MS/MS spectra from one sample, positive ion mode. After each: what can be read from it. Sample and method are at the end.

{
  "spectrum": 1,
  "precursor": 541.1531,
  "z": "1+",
  "data": [[199.021, 15, "C6H8NaO6+"], [203.067, 6, "C10H12NaO3+"], [215.960, 5], [333.770, 6], [333.805, 15], [333.841, 5], [365.121, 87, "C16H22NaO8+ (C6H8O6 lost)"], [379.099, 8, "C16H20NaO9+ (C6H10O5 lost)"], [418.497, 5], [541.154, 100, "precursor"]]
}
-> C22H30NaO14+; most likely C22H30O14 as [M+Na]+. No structure assigned. RT = 2.1 min

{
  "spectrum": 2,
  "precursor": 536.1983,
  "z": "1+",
  "data": [[163.040, 10, "C9H7O3+"], [181.086, 69, "C10H13O3+"], [193.086, 48, "C11H13O3+"], [221.081, 7, "C12H13O4+"], [251.092, 26, "C13H15O5+"], [293.103, 14, "C15H17O6+"], [311.112, 39, "C15H19O7+"], [329.124, 8, "C15H21O8+"], [339.108, 21, "C16H19O8+ (C6H15NO6 lost)"], [357.118, 100, "C16H21O9+ (C6H13NO5 lost)"]]
}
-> C22H34NO14+; most likely C22H30O14 as [M+NH4]+. No structure assigned. RT = 3.4 min

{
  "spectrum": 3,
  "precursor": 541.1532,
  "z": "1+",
  "data": [[169.072, 1], [199.021, 4, "C6H8NaO6+"], [203.068, 3, "C10H12NaO3+"], [222.259, 1], [333.763, 4], [333.798, 2], [333.827, 2], [365.121, 24, "C16H22NaO8+ (C6H8O6 lost)"], [379.099, 12, "C16H20NaO9+ (C6H10O5 lost)"], [541.153, 100, "precursor"]]
}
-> C22H30NaO14+; most likely C22H30O14 as [M+Na]+. No structure assigned. RT = 3.4 min

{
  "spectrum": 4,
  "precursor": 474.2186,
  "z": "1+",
  "data": [[85.066, 5, "C5H9O+"], [97.029, 100, "C5H5O2+"], [127.039, 6, "C6H7O3+"], [139.039, 5, "C7H7O3+"], [157.050, 9, "C7H9O4+"], [175.061, 4], [259.118, 4], [277.129, 27, "C12H21O7+ (C6H15NO6 lost)"], [303.014, 14], [304.018, 8]]
}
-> C18H36NO13+; most likely C18H32O13 as [M+NH4]+. No structure assigned. RT = 3.5 min

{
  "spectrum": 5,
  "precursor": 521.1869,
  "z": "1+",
  "data": [[209.081, 30, "C11H13O4+"], [221.081, 79, "C12H13O4+"], [239.091, 80, "C12H15O5+"], [263.092, 100, "C14H15O5+"], [275.092, 59, "C15H15O5+"], [287.092, 38], [293.102, 18, "C15H17O6+"], [305.102, 47], [323.113, 48, "C16H19O7+ (C6H14O7 lost)"], [341.126, 28]]
}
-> C22H33O14+; most likely C22H32O14 as [M+H]+. No structure assigned. RT = 3.5 min

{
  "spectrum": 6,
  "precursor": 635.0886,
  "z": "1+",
  "data": [[153.018, 100, "C7H5O4+"], [255.050, 5, "C11H11O7+"], [277.035, 29, "C13H9O7+"], [289.035, 4, "C14H9O7+"], [301.035, 5, "C15H9O7+"], [303.014, 5], [315.011, 4], [327.013, 5], [345.024, 39, "C16H9O9+"], [411.032, 5]]
}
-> C27H23O18+; most likely C27H22O18 as [M+H]+. No structure assigned. Class: Tannins. RT = 3.6 min.
Possible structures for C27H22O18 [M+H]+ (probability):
  Punicacortein B, O=C(OCC(O)C(O)C1OC(=O)c2cc(O)c(O)c(O)c2-c2c(O)c(O)c(O)c3c2C(=O)OC1C3O)c1cc(O)c(O)c(O)c1: 0.10
  Punicacortein A, O=C(OC(CO)C(O)C1OC(=O)c2cc(O)c(O)c(O)c2-c2c(O)c(O)c(O)c3c2C(=O)OC1C3O)c1cc(O)c(O)c(O)c1: 0.09
  O=CC(O)C(OC(=O)c1cc(O)c(O)c(O)c1)C1OC(=O)c2cc(O)c(O)c(O)c2-c2c(cc(O)c(O)c2O)C(=O)OCC1O: 0.07
  Hippomannin A, O=CC(OC(=O)c1cc(O)c(O)c(O)c1)C(O)C1OC(=O)c2cc(O)c(O)c(O)c2-c2c(cc(O)c(O)c2O)C(=O)OCC1O: 0.05
  none of these: 0.69

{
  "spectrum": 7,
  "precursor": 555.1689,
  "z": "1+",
  "data": [[136.931, 2], [199.021, 4, "C6H8NaO6+"], [217.084, 6, "C11H14NaO3+"], [217.215, 2], [379.137, 45, "C17H24NaO8+ (C6H8O6 lost)"], [393.115, 12, "C17H22NaO9+ (C6H10O5 lost)"], [552.560, 2], [555.169, 100, "precursor"]]
}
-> Composition C23H32NaO14+; not identified further. RT = 3.8 min

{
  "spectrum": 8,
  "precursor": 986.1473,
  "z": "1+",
  "data": [[109.029, 4], [127.039, 4, "C6H7O3+"], [153.018, 80, "C7H5O4+"], [277.035, 100, "C13H9O7+"], [291.050, 8, "C14H11O7+"], [297.062, 5, "C13H13O8+"], [303.013, 43], [315.073, 6, "C13H15O9+"], [617.078, 4], [747.451, 7]]
}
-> C42H36NO27+; most likely C42H32O27 as [M+NH4]+. No structure assigned. RT = 3.8 min.
Possible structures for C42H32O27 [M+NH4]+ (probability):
  COC(=O)c1cc(O)c(O)c(O)c1Oc1cc(C(=O)OC2OC3COC(=O)c4cc(O)c(O)c(O)c4-c4c(cc(O)c(O)c4O)C(=O)OC3C(OC(=O)c3cc(O)c(O)c(O)c3)C2O)cc(O)c1O (in silico): 0.09
  COC(=O)CC1C(=O)OC2C3COC(=O)c4cc(O)c(O)c(O)c4-c4c(cc(O)c(O)c4O)C(=O)OC2C(OC(=O)c2cc(O)c(O)c4c2C1C(O)C(=O)O4)C(OC(=O)c1cc(O)c(O)c(O)c1)O3: 0.05
  COC1OC2COC(=O)c3cc(O)c(O)c(O)c3-c3c(cc(O)c(O)c3O)C(=O)OC2C(OC(=O)c2cc(O)c(O)c(O)c2)C1OC(=O)c1cc(O)c(O)c(O)c1Oc1cc(C(=O)O)cc(O)c1O: 0.04
  none of these: 0.82

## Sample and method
Organism: Melaleuca alternifolia
Acquired on: Orbitrap Fusion
Study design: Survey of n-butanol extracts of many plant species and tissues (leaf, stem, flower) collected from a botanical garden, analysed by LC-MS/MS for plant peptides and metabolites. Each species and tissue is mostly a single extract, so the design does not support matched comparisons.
This injection: setting: botanical garden, adult live plants; material: leaf
Data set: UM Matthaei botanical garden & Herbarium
